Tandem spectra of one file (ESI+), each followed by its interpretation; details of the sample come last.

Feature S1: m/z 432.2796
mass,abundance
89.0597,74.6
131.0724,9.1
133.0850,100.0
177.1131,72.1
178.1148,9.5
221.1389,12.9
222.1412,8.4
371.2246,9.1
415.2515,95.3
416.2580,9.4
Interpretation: Ion formula C18H42NO10+; adduct and structure open. Likely class: Organooxygen compounds. RT = 0.7 min

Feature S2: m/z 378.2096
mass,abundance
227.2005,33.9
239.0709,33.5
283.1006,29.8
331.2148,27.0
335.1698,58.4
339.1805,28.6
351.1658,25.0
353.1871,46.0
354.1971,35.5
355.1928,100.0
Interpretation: Unassigned. RT = 1.0 min

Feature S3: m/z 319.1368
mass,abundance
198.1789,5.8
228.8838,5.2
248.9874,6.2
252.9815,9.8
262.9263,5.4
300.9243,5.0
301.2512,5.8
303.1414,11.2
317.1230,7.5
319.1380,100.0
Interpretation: No annotation. RT = 1.5 min

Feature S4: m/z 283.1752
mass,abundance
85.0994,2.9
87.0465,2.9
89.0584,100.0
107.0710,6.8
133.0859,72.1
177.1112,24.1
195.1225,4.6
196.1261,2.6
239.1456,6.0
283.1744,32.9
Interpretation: Level 2: Hexaethylene glycol | C12H26O7 | [M+H]+ | OCCOCCOCCOCCOCCOCCO No standard was run, so an isomer is possible. Belongs to Organic oxygen compounds / Organooxygen compounds. RT = 2.1 min

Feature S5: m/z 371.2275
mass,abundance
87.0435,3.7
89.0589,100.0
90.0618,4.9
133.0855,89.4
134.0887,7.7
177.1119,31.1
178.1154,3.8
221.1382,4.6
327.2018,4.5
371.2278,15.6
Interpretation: Ion formula C16H35O9+; adduct and structure open. Likely class: Organooxygen compounds. RT = 2.4 min

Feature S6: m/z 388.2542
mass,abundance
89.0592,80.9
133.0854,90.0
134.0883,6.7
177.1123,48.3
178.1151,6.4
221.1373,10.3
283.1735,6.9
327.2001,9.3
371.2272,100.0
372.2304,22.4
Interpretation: Assigned ions: 371.2272 C16H35O9+, 177.1123 C8H17O4+, 133.0854 C6H13O3+, 89.0592 C4H9O2+. C16H34O9, seen as [M+NH4]+; assigned to Octaethylene glycol, OCCOCCOCCOCCOCCOCCOCCOCCO. Likely class: Organooxygen compounds. RT = 2.4 min.
Structure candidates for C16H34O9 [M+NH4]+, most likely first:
90% Octaethylene glycol, OCCOCCOCCOCCOCCOCCOCCOCCO
10% something else

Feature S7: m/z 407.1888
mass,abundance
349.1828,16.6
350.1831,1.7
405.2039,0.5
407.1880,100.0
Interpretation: Ion formula C16H32NaO10+; adduct and structure open. RT = 2.4 min

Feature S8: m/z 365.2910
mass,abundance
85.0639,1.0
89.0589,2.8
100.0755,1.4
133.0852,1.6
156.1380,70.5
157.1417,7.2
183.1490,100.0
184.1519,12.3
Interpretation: Ion formula C20H37N4O2+; adduct and structure open. RT = 2.7 min

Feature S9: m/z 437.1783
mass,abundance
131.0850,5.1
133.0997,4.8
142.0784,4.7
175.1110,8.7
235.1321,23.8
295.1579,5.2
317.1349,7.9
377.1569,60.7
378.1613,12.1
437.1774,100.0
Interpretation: Peaks explained: 317.1349 C16H22NaO5+, 235.1321 C14H19O3+, 175.1110 C12H15O+, 131.0850 C10H11+. Ion C20H30NaO9+, likely [M+Na]+ of C20H30O9; structure open. Likely class: Carboxylic acids and derivatives. RT = 3.1 min.
Structure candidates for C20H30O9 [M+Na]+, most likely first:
11% C=C(CCOC(C)=O)CC1CC(OC(C)=O)C(OC(C)=O)C(CCOC(C)=O)O1
9% CC(=O)OC(C)CC(CC(CC1CC2CC(CC(=O)O2)O1)OC(C)=O)OC(C)=O (in silico)
5% CC(=O)OC(C)CC(CC(CC1CC(OC(C)=O)C=CO1)OC(C)=O)OC(C)=O (in silico)
4% C=CC(CC(COC(C)=O)OC(C)=O)OC(C=C)CC(COC(C)=O)OC(C)=O
71% something else

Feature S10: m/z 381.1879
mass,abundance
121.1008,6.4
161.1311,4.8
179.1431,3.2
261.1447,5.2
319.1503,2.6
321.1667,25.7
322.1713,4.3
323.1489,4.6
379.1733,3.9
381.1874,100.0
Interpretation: Ion C18H30NaO7+, likely [M+Na]+ of C18H30O7; structure open. RT = 3.4 min

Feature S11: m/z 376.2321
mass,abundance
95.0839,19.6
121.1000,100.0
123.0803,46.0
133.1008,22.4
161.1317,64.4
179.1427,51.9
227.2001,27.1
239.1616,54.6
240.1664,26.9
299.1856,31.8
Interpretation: Ion C18H34NO7+, likely [M+NH4]+ of C18H30O7; structure open. RT = 3.4 min

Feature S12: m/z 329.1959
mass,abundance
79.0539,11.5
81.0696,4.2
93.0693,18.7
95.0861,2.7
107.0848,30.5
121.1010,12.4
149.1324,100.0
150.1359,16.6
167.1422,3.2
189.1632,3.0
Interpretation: Ion C17H29O6+, likely [M+H]+ of C17H28O6; structure open. Likely class: Carboxylic acids and derivatives. RT = 3.9 min

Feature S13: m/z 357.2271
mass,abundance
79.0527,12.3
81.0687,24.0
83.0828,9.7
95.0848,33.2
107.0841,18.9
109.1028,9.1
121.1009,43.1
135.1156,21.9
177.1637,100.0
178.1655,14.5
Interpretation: Ion C19H33O6+, likely [M+H]+ of C19H32O6; structure open. RT = 4.4 min

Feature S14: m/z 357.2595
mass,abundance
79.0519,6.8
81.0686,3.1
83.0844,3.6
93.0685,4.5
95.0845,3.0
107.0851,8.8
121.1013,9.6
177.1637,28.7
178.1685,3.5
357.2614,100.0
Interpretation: Ion C18H38NaO5+, likely [M+Na]+ of C18H38O5; structure open. Likely class: Organooxygen compounds. Another ion of the same compound would help confirm this. RT = 4.5 min

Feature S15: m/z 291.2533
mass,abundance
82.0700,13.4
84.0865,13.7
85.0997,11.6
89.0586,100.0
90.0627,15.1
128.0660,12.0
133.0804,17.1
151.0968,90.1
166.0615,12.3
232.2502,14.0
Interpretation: Ion C16H35O4+, likely [M+H]+ of C16H34O4; structure open. Likely class: Organooxygen compounds. RT = 4.6 min.
Structure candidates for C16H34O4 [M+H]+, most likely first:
44% 2-[2-(2-decoxyethoxy)ethoxy]ethanol, CCCCCCCCCCOCCOCCOCCO
5% 2-[2-[2-(3-methylnonoxy)ethoxy]ethoxy]ethanol, CCCCCCC(C)CCOCCOCCOCCO
51% something else

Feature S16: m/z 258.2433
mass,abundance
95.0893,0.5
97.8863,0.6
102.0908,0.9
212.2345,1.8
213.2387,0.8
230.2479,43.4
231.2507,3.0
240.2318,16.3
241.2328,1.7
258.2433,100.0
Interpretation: Ion C15H32NO2+, likely [M+H]+ of C15H31NO2; structure open. RT = 4.7 min

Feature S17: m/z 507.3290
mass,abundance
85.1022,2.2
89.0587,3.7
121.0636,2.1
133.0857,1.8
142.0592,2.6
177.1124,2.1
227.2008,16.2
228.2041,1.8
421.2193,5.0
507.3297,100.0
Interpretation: Ion C27H48NaO7+, likely [M+Na]+ of C27H48O7; structure open. Likely class: Benzene and substituted derivatives. RT = 5.1 min.
Structure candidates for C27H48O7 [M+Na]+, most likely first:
49% CCCCCCC(C)(C)c1ccc(OCCOCCOCCOCCOCCOCCO)cc1
4% CCC(C)CCC(CC)c1ccc(OCCOCCOCCOCCOCCOCCO)cc1
3% CCC(C)(C)CC(C)(C)c1ccc(OCCOCCOCCOCCOCCOCCO)cc1 (in silico)
44% something else

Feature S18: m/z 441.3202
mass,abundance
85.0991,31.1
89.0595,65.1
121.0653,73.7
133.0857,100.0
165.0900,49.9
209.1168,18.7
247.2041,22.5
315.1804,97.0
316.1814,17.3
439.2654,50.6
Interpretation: Fragment formulas: 315.1804 C16H27O6+, 121.0653 C8H9O+. Ion C25H45O6+, likely [M+H]+ of C25H44O6; structure open. Likely class: Benzene and substituted derivatives. RT = 5.2 min.
Structure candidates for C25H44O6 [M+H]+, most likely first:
23% CCCCCCC(C)(C)c1ccc(OCCOCCOCCOCCOCCO)cc1
22% CCCCCCCCCc1ccc(OCCOCCOCCOCCOCCO)cc1
55% something else

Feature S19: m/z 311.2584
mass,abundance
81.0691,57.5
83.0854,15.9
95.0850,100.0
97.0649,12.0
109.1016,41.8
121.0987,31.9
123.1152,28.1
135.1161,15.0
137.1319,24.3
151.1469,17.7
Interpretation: Ion formula C19H35O3+; adduct and structure open. Likely class: Fatty Acyls. RT = 5.3 min

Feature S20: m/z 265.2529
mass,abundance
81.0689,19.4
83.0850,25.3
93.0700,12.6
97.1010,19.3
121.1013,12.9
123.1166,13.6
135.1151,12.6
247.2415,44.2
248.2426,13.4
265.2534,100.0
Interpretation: Main product ions: 247.2415 C18H31+, 123.1166 C9H15+, 121.1013 C9H13+, 97.1010 C7H13+, 83.0850 C6H11+, 81.0689 C6H9+. Ion formula C18H33O+; adduct and structure open. Likely class: Fatty Acyls. RT = 5.3 min

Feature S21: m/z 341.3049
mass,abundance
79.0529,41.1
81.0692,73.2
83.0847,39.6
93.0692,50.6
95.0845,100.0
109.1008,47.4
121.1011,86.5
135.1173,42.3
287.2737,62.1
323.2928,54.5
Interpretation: Ion formula C21H41O3+; adduct and structure open. RT = 5.5 min

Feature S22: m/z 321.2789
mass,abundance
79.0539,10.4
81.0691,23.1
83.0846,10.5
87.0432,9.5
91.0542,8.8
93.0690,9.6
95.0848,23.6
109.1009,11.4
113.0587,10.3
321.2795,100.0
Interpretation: Ion formula C21H37O2+; adduct and structure open. RT = 5.6 min

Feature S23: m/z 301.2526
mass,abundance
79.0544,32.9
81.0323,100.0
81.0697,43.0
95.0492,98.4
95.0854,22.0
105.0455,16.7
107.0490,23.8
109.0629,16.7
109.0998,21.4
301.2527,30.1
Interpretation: Ion formula C21H33O+; adduct and structure open. RT = 5.9 min.
Structure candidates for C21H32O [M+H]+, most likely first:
19% 2-[(1E,8Z,11Z)-heptadeca-1,8,11-trienyl]furan, CCCCCC=CCC=CCCCCCC=Cc1ccco1
81% something else

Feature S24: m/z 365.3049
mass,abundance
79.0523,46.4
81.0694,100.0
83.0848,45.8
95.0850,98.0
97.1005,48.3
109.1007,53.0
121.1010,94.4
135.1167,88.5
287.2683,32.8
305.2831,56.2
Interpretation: Main product ions: 95.0850 C7H11+, 81.0694 C6H9+. Ion formula C23H41O3+; adduct and structure open. RT = 6.2 min

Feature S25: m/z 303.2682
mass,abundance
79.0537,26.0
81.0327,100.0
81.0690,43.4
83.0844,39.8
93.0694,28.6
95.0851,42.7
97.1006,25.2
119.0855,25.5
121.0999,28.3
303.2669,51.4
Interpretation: Ion formula C21H35O+; adduct and structure open. RT = 6.2 min.
Structure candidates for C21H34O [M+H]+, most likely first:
11% 2-[(8Z,11Z)-heptadeca-8,11-dienyl]furan, CCCCCC=CCC=CCCCCCCCc1ccco1
89% something else

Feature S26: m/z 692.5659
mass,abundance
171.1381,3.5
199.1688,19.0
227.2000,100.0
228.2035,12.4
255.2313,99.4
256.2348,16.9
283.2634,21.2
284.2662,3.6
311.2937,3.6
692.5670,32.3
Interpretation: Peaks explained: 283.2634 C18H35O2+, 255.2313 C16H31O2+, 227.2000 C14H27O2+, 199.1688 C12H23O2+. Ion C38H78NO9+, likely [M+NH4]+ of C38H74O9; structure open. RT = 8.8 min.
Structure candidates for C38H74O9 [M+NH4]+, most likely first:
22% CCCCCCCCCCCCCC(=O)OCCOCCOCCOCCOCCOCCOC(=O)CCCCCCCCCCC (in silico)
78% something else

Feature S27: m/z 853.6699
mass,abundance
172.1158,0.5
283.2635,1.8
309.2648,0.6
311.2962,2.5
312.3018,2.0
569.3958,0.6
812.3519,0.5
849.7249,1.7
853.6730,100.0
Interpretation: Unassigned. RT = 9.7 min

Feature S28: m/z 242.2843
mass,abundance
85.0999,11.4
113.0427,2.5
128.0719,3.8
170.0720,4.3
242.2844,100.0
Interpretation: Ion formula C16H36N+; adduct and structure open. Likely class: Organonitrogen compounds. RT = 10.1 min

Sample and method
Sample origin: Homo sapiens
Acquired on: maXis
Study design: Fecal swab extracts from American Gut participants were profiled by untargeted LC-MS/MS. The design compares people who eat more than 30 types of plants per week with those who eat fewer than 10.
Material: feces (swab extract)
Extract: 90% ethanol-water
Project: AMG Veg 500 09222016
